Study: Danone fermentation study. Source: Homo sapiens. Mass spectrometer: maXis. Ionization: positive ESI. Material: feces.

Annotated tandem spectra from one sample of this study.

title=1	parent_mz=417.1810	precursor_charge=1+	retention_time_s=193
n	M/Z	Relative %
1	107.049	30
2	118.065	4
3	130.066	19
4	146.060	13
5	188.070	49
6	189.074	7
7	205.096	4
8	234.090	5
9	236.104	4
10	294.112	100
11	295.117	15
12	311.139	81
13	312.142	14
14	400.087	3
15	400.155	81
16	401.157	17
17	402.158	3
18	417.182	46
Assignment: Likely formula C25H24N2O4 ([M+H]+, ion C25H25N2O4+). (p = 0.94).
Fragment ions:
  107.049 C7H7O+
  146.060 C9H8NO+
  188.070 C11H10NO2+
  205.096 C11H13N2O2+
  234.090 C16H12NO+
  294.112 C18H16NO3+
  311.139 C18H19N2O3+
  400.155 C25H22NO4+
  417.182 precursor

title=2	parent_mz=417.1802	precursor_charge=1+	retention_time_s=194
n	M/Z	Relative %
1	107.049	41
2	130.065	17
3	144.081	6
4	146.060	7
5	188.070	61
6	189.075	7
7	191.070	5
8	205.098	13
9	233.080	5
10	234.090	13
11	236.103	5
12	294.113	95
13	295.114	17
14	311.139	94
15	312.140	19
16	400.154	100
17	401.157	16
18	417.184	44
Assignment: Likely formula C25H24N2O4 ([M+H]+, ion C25H25N2O4+). (p = 0.93).
Fragment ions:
  107.049 C7H7O+
  130.065 C9H8N+
  144.081 C10H10N+
  146.060 C9H8NO+
  188.070 C11H10NO2+
  191.070 C11H11O3+
  233.080 C13H13O4+
  234.090 C16H12NO+
  294.113 C21H14N2+•
  311.139 C18H19N2O3+
  400.154 C25H22NO4+
  417.184 precursor

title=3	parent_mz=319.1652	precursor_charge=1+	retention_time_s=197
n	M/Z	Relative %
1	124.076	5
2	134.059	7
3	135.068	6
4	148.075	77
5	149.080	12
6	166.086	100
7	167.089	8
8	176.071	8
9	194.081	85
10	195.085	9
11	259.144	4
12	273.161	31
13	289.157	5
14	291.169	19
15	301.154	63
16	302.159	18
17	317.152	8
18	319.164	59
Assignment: Likely formula C17H22N2O4 ([M+H]+, ion C17H23N2O4+). (p = 0.95).
Fragment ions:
  124.076 C7H10NO+
  134.059 C8H8NO+
  148.075 C9H10NO+
  166.086 C9H12NO2+
  176.071 C10H10NO2+
  194.081 C10H12NO3+
  259.144 C15H19N2O2+
  291.169 C16H23N2O3+
  301.154 C17H21N2O3+
  319.164 precursor

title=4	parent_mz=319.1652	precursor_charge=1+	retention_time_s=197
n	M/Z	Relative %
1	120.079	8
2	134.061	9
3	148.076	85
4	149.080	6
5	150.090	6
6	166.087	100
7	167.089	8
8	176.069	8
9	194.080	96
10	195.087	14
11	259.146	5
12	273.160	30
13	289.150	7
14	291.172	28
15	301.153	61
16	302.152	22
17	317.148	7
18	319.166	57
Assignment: Likely formula C17H22N2O4 ([M+H]+, ion C17H23N2O4+). (p = 0.94).
Fragment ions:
  148.076 C9H10NO+
  150.090 C9H12NO+
  166.087 C9H12NO2+
  194.080 C10H12NO3+
  273.160 C16H21N2O2+
  301.153 C17H21N2O3+
  319.166 precursor

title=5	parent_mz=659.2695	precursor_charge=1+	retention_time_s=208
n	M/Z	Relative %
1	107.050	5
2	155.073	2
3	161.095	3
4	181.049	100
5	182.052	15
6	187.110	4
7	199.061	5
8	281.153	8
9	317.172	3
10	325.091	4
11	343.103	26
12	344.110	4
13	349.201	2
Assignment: The ion is C34H43O13+. (p = 0.91).
Fragment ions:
  181.049 C9H9O4+
  281.153 C19H21O2+
  325.091 C15H17O8+
  343.103 C15H19O9+

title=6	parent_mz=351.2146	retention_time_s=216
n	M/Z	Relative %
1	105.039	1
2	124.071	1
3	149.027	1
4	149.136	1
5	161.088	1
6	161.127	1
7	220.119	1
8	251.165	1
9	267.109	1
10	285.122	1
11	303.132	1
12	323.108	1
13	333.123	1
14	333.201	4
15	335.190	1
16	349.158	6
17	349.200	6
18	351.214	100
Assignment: Unassigned.

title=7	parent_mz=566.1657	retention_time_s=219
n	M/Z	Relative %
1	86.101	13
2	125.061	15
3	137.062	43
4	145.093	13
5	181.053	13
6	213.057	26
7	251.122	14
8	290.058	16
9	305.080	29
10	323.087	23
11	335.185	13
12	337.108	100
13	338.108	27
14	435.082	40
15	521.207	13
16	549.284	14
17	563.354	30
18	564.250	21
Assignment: Unassigned.

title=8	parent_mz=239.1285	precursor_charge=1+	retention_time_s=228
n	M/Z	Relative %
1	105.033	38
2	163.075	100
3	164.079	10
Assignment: Likely formula C13H18O4 ([M+H]+, ion C13H19O4+). Likely class: Benzene and substituted derivatives. (p = 1.00).
Fragment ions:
  105.033 C7H5O+
  163.075 C10H11O2+
Structure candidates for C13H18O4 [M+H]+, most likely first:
  0.30 1-(2-hydroxypropoxy)propan-2-yl benzoate, CC(O)COCC(C)OC(=O)c1ccccc1
  0.12 3-(3-hydroxypropoxy)propyl benzoate, O=C(OCCCOCCCO)c1ccccc1
  0.06 2-(2-hydroxypropoxy)propyl benzoate, CC(O)COC(C)COC(=O)c1ccccc1
  0.06 1-(1-hydroxypropan-2-yloxy)propan-2-yl benzoate, CC(CO)OCC(C)OC(=O)c1ccccc1
  0.03 2-(1-hydroxypropan-2-yloxy)propyl benzoate, CC(CO)OC(C)COC(=O)c1ccccc1
  0.43 none of these

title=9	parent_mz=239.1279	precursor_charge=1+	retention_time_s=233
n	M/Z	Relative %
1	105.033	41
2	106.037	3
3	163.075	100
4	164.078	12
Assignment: Likely formula C13H18O4 ([M+H]+, ion C13H19O4+). Likely class: Benzene and substituted derivatives. (p = 1.00).
Fragment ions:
  105.033 C7H5O+
  163.075 C10H11O2+
Structure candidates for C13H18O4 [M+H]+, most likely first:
  0.19 1-(2-hydroxypropoxy)propan-2-yl benzoate, CC(O)COCC(C)OC(=O)c1ccccc1
  0.09 1-(1-hydroxypropan-2-yloxy)propan-2-yl benzoate, CC(CO)OCC(C)OC(=O)c1ccccc1
  0.08 2-(2-hydroxypropoxy)propyl benzoate, CC(O)COC(C)COC(=O)c1ccccc1
  0.06 3-(3-hydroxypropoxy)propyl benzoate, O=C(OCCCOCCCO)c1ccccc1
  0.04 2-(1-hydroxypropan-2-yloxy)propyl benzoate, CC(CO)OC(C)COC(=O)c1ccccc1
  0.54 none of these

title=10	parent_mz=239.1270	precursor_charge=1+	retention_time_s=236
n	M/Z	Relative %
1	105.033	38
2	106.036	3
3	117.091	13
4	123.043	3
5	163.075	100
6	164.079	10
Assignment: Likely formula C13H18O4 ([M+H]+, ion C13H19O4+). (p = 1.00).
Fragment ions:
  105.033 C7H5O+
  117.091 C6H13O2+
  163.075 C10H11O2+
Structure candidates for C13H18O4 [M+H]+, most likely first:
  0.30 1-(2-hydroxypropoxy)propan-2-yl benzoate, CC(O)COCC(C)OC(=O)c1ccccc1
  0.12 3-(3-hydroxypropoxy)propyl benzoate, O=C(OCCCOCCCO)c1ccccc1
  0.06 2-(2-hydroxypropoxy)propyl benzoate, CC(O)COC(C)COC(=O)c1ccccc1
  0.06 1-(1-hydroxypropan-2-yloxy)propan-2-yl benzoate, CC(CO)OCC(C)OC(=O)c1ccccc1
  0.03 2-(1-hydroxypropan-2-yloxy)propyl benzoate, CC(CO)OC(C)COC(=O)c1ccccc1
  0.43 none of these

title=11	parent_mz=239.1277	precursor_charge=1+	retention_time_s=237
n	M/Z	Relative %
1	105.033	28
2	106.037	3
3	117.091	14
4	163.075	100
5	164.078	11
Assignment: Likely formula C13H18O4 ([M+H]+, ion C13H19O4+). (p = 1.00).
Fragment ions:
  105.033 C7H5O+
  117.091 C6H13O2+
  163.075 C10H11O2+
Structure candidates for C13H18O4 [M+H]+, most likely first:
  0.30 1-(2-hydroxypropoxy)propan-2-yl benzoate, CC(O)COCC(C)OC(=O)c1ccccc1
  0.12 3-(3-hydroxypropoxy)propyl benzoate, O=C(OCCCOCCCO)c1ccccc1
  0.06 2-(2-hydroxypropoxy)propyl benzoate, CC(O)COC(C)COC(=O)c1ccccc1
  0.06 1-(1-hydroxypropan-2-yloxy)propan-2-yl benzoate, CC(CO)OCC(C)OC(=O)c1ccccc1
  0.03 2-(1-hydroxypropan-2-yloxy)propyl benzoate, CC(CO)OC(C)COC(=O)c1ccccc1
  0.43 none of these

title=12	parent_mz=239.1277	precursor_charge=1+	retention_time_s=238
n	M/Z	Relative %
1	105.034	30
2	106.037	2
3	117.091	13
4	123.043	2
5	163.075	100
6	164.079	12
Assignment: Likely formula C13H18O4 ([M+H]+, ion C13H19O4+). Likely class: Benzene and substituted derivatives. (p = 1.00).
Fragment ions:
  105.034 C7H5O+
  117.091 C6H13O2+
  163.075 C10H11O2+
Structure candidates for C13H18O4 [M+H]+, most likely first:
  0.30 1-(2-hydroxypropoxy)propan-2-yl benzoate, CC(O)COCC(C)OC(=O)c1ccccc1
  0.12 3-(3-hydroxypropoxy)propyl benzoate, O=C(OCCCOCCCO)c1ccccc1
  0.06 2-(2-hydroxypropoxy)propyl benzoate, CC(O)COC(C)COC(=O)c1ccccc1
  0.06 1-(1-hydroxypropan-2-yloxy)propan-2-yl benzoate, CC(CO)OCC(C)OC(=O)c1ccccc1
  0.03 2-(1-hydroxypropan-2-yloxy)propyl benzoate, CC(CO)OC(C)COC(=O)c1ccccc1
  0.43 none of these

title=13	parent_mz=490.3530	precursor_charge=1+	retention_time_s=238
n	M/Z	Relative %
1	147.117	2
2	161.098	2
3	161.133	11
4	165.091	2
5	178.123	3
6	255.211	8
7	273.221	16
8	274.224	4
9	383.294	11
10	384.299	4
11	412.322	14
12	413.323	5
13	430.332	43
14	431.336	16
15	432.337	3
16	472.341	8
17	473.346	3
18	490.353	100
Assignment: Likely formula C29H47NO5 ([M+H]+, ion C29H48NO5+). Likely class: Steroids and steroid derivatives. (p = 0.94).
Fragment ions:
  147.117 C11H15+
  161.133 C12H17+
  165.091 C10H13O2+
  178.123 C11H16NO+
  255.211 C19H27+
  273.221 C19H29O+
  383.294 C26H39O2+
  412.322 C27H42NO2+
  430.332 C27H44NO3+
  472.341 C29H46NO4+
  490.353 precursor
Structure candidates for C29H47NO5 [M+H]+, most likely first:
  0.15 CC(=O)OC1CC(CO)CNC12OC1CC3C4CCC5CC(O)CCC5(C)C4CCC3(C)C1C2C (in silico)
  0.03 CC(=O)OC1CCC2(C)C(CCC3C2CCC2(C)C3CC3OC4(NCC(CO)CC4O)C(C)C32)C1 (in silico)
  0.82 none of these

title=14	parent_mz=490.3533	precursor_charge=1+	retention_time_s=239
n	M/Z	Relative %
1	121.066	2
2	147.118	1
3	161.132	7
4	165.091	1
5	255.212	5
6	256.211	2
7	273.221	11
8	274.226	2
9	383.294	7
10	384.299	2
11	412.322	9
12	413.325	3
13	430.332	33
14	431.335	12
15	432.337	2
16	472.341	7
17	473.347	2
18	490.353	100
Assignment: Likely formula C29H47NO5 ([M+H]+, ion C29H48NO5+). Likely class: Steroids and steroid derivatives. (p = 0.94).
Fragment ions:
  161.132 C12H17+
  273.221 C19H29O+
  383.294 C26H39O2+
  412.322 C27H42NO2+
  430.332 C27H44NO3+
  472.341 C29H46NO4+
  490.353 precursor
Structure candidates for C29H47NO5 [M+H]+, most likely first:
  0.15 CC(=O)OC1CC(CO)CNC12OC1CC3C4CCC5CC(O)CCC5(C)C4CCC3(C)C1C2C (in silico)
  0.03 CC(=O)OC1CCC2(C)C(CCC3C2CCC2(C)C3CC3OC4(NCC(CO)CC4O)C(C)C32)C1 (in silico)
  0.82 none of these

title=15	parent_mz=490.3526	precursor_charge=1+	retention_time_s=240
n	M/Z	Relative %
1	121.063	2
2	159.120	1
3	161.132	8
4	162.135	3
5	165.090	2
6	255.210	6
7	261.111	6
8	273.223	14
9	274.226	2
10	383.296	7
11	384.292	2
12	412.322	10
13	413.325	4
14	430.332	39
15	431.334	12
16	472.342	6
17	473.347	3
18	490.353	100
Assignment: Likely formula C29H47NO5 ([M+H]+, ion C29H48NO5+). Likely class: Steroids and steroid derivatives. (p = 0.94).
Fragment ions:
  161.132 C12H17+
  165.090 C10H13O2+
  255.210 C19H27+
  261.111 C15H17O4+
  412.322 C27H42NO2+
  430.332 C27H44NO3+
  472.342 C29H46NO4+
  490.353 precursor
Structure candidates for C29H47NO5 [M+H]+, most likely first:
  0.15 CC(=O)OC1CC(CO)CNC12OC1CC3C4CCC5CC(O)CCC5(C)C4CCC3(C)C1C2C (in silico)
  0.03 CC(=O)OC1CCC2(C)C(CCC3C2CCC2(C)C3CC3OC4(NCC(CO)CC4O)C(C)C32)C1 (in silico)
  0.82 none of these

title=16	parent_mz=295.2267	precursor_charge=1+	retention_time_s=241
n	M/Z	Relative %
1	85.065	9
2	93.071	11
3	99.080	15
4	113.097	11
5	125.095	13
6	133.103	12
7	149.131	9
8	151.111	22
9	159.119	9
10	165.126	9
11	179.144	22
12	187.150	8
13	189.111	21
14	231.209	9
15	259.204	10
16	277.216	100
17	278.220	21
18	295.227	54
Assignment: The ion is C18H31O3+. (p = 1.00).
Fragment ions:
  85.065 C5H9O+
  93.071 C7H9+
  99.080 C6H11O+
  125.095 C8H13O+
  149.131 C11H17+
  151.111 C10H15O+
  179.144 C12H19O+
  277.216 C18H29O2+
  295.227 precursor

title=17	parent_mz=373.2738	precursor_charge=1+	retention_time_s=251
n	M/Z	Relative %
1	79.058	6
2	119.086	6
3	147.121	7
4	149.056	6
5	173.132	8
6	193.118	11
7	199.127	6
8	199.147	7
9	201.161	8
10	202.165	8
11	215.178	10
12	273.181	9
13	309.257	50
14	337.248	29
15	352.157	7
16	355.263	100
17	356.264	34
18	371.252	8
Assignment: The ion is C24H37O3+. Likely class: Steroids and steroid derivatives. (p = 1.00).
Fragment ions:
  119.086 C9H11+
  173.132 C13H17+
  199.147 C15H19+
  215.178 C16H23+
  309.257 C23H33+
  355.263 C24H35O2+

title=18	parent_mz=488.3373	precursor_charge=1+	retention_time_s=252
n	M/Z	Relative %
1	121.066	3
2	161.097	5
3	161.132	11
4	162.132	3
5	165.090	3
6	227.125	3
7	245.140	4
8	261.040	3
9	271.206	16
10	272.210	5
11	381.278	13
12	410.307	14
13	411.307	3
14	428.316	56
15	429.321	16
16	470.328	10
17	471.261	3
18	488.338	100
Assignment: Likely formula C29H45NO5 ([M+H]+, ion C29H46NO5+). Likely class: Steroids and steroid derivatives. (p = 0.95).
Fragment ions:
  161.097 C11H13O+
  161.132 C12H17+
  165.090 C10H13O2+
  271.206 C19H27O+
  381.278 C26H37O2+
  428.316 C27H42NO3+
  488.338 precursor

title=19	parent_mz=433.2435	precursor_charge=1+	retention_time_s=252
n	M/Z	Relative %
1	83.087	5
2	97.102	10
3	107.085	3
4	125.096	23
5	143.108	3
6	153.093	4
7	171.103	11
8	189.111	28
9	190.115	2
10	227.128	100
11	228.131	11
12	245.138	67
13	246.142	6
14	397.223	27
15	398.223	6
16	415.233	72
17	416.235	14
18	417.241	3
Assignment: Ion formula probably C21H37O9+.
Fragment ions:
  97.102 C7H13+
  125.096 C8H13O+
  189.111 C9H17O4+
  227.128 C12H19O4+
  245.138 C12H21O5+
  415.233 C21H35O8+

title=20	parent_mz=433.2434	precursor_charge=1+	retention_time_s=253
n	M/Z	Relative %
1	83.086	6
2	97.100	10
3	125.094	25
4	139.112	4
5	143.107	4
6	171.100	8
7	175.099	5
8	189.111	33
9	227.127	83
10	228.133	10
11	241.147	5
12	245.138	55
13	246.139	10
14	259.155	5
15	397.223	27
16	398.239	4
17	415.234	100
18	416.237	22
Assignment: Ion formula probably C21H37O9+.
Fragment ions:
  83.086 C6H11+
  97.100 C7H13+
  139.112 C9H15O+
  143.107 C8H15O2+
  189.111 C9H17O4+
  227.127 C12H19O4+
  245.138 C12H21O5+
  397.223 C21H33O7+
  415.234 C21H35O8+

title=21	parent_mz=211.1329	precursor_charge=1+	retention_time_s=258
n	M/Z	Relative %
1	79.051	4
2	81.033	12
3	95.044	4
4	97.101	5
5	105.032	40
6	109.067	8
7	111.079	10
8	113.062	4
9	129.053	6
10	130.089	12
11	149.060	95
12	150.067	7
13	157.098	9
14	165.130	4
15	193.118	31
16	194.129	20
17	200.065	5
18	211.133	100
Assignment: The ion is C12H19O3+. (p = 0.98).
Fragment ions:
  81.033 C5H5O+
  97.101 C7H13+
  149.060 C9H9O2+
  194.129 C12H18O2+•
  211.133 precursor

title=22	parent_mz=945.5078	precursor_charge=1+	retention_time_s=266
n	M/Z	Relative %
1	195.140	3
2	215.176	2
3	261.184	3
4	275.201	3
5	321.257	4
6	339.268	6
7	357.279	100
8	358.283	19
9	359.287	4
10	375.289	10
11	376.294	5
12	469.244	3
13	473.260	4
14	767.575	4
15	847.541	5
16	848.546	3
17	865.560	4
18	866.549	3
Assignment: The ion is C48H81O14S2+. (p = 0.99).
Fragment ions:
  339.268 C24H35O+
  357.279 C24H37O2+
  375.289 C24H39O3+
  847.541 C48H79O10S+
Structure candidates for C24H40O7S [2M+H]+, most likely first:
  0.13 Ursodeoxycholic acid 3-sulfate, CC(CCC(=O)O)C1CCC2C3C(O)CC4CC(OS(=O)(=O)O)CCC4(C)C3CCC12C
  0.12 CC(CCC(=O)O)C1CCC2C3CCC4CC(OS(=O)(=O)O)CCC4(C)C3CC(O)C12C
  0.06 deoxycholic acid 12-sulfate, CC(CCC(=O)O)C1CCC2C3CCC4CC(O)CCC4(C)C3CC(OS(=O)(=O)O)C12C
  0.04 Chenodeoxycholic acid sulfate, CC(CCC(=O)O)C1CCC2C3C(OS(=O)(=O)O)CC4CC(O)CCC4(C)C3CCC12C
  0.65 none of these

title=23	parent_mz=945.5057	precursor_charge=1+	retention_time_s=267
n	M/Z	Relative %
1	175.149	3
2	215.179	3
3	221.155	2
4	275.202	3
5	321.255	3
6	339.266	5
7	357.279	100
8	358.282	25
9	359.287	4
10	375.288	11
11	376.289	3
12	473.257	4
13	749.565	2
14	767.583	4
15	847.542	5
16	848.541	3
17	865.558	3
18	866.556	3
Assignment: The ion is C48H81O14S2+. Likely class: Steroids and steroid derivatives. (p = 0.99).
Fragment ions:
  339.266 C24H35O+
  357.279 C24H37O2+
  375.288 C24H39O3+
Structure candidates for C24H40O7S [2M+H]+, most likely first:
  0.13 Ursodeoxycholic acid 3-sulfate, CC(CCC(=O)O)C1CCC2C3C(O)CC4CC(OS(=O)(=O)O)CCC4(C)C3CCC12C
  0.12 CC(CCC(=O)O)C1CCC2C3CCC4CC(OS(=O)(=O)O)CCC4(C)C3CC(O)C12C
  0.06 deoxycholic acid 12-sulfate, CC(CCC(=O)O)C1CCC2C3CCC4CC(O)CCC4(C)C3CC(OS(=O)(=O)O)C12C
  0.04 Chenodeoxycholic acid sulfate, CC(CCC(=O)O)C1CCC2C3C(OS(=O)(=O)O)CC4CC(O)CCC4(C)C3CCC12C
  0.65 none of these

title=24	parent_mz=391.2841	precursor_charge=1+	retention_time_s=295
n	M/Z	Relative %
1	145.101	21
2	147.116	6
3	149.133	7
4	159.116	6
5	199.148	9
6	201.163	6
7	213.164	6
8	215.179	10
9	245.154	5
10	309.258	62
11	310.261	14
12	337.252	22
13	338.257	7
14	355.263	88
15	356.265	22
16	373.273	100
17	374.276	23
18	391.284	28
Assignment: Neutral formula C24H38O4 ([M+H]+); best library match 12-Ketolithocholic acid, SMILES C1CC2C3CCC4CC(O)CCC4(C)C3CC(=O)C2(C)C1C(C)CCC(=O)O. Regioisomers cannot be ruled out by MS2. Class: Lipids and lipid-like molecules / Steroids and steroid derivatives.
Fragment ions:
  145.101 C11H13+
  149.133 C11H17+
  199.148 C15H19+
  201.163 C15H21+
  213.164 C16H21+
  215.179 C16H23+
  245.154 C16H21O2+
  309.258 C23H33+
  337.252 C24H33O+
  355.263 C24H35O2+
  373.273 C24H37O3+
  391.284 precursor

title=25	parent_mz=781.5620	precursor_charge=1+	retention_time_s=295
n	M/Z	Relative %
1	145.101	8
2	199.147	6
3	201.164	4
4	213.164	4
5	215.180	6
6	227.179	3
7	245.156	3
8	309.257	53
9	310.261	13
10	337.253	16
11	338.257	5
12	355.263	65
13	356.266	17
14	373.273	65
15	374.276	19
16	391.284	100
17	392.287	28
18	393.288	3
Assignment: The ion is C48H77O8+. Likely class: Steroids and steroid derivatives. (p = 1.00).
Fragment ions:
  145.101 C11H13+
  199.147 C15H19+
  215.180 C16H23+
  309.257 C23H33+
  337.253 C24H33O+
  355.263 C24H35O2+
  373.273 C24H37O3+
  391.284 C24H39O4+

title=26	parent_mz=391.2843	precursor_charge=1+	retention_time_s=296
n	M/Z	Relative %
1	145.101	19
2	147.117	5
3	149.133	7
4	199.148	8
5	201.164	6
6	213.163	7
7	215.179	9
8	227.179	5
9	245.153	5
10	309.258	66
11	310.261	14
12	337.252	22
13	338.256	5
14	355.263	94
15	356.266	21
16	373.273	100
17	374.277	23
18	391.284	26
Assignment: C24H38O4, seen as [M+H]+. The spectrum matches 12-Ketolithocholic acid, CC(CCC(=O)O)C1CCC2C3CCC4CC(O)CCC4(C)C3CC(=O)C12C (MSI level 2).
Fragment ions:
  145.101 C11H13+
  149.133 C11H17+
  199.148 C15H19+
  201.164 C15H21+
  213.163 C16H21+
  215.179 C16H23+
  227.179 C17H23+
  245.153 C16H21O2+
  309.258 C23H33+
  337.252 C24H33O+
  355.263 C24H35O2+
  373.273 C24H37O3+
  391.284 precursor

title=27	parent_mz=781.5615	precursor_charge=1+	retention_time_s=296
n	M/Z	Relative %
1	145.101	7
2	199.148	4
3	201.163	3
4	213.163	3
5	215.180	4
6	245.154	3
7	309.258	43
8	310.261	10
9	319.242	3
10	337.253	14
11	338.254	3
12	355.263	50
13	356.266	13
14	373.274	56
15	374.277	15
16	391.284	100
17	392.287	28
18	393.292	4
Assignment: The ion is C48H77O8+. Likely class: Steroids and steroid derivatives. (p = 1.00).
Fragment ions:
  145.101 C11H13+
  215.180 C16H23+
  309.258 C23H33+
  337.253 C24H33O+
  355.263 C24H35O2+
  373.274 C24H37O3+
  391.284 C24H39O4+

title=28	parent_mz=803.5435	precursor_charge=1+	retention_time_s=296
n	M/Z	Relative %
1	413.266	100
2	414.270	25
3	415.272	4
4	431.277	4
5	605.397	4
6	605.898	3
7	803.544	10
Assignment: The ion is C48H76NaO8+. Likely class: Steroids and steroid derivatives. (p = 1.00)

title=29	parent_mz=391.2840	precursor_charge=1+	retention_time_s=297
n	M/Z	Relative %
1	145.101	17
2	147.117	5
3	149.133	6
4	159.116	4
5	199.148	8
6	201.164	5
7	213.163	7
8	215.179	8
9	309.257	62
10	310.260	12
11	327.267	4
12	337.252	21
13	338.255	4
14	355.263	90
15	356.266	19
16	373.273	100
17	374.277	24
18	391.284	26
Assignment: Putatively 12-Ketolithocholic acid (C24H38O4, [M+H]+): CC(CCC(=O)O)C1CCC2C3CCC4CC(O)CCC4(C)C3CC(=O)C12C No standard was run, so an isomer is possible.
Fragment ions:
  145.101 C11H13+
  149.133 C11H17+
  199.148 C15H19+
  201.164 C15H21+
  213.163 C16H21+
  215.179 C16H23+
  309.257 C23H33+
  327.267 C23H35O+
  337.252 C24H33O+
  355.263 C24H35O2+
  373.273 C24H37O3+
  391.284 precursor
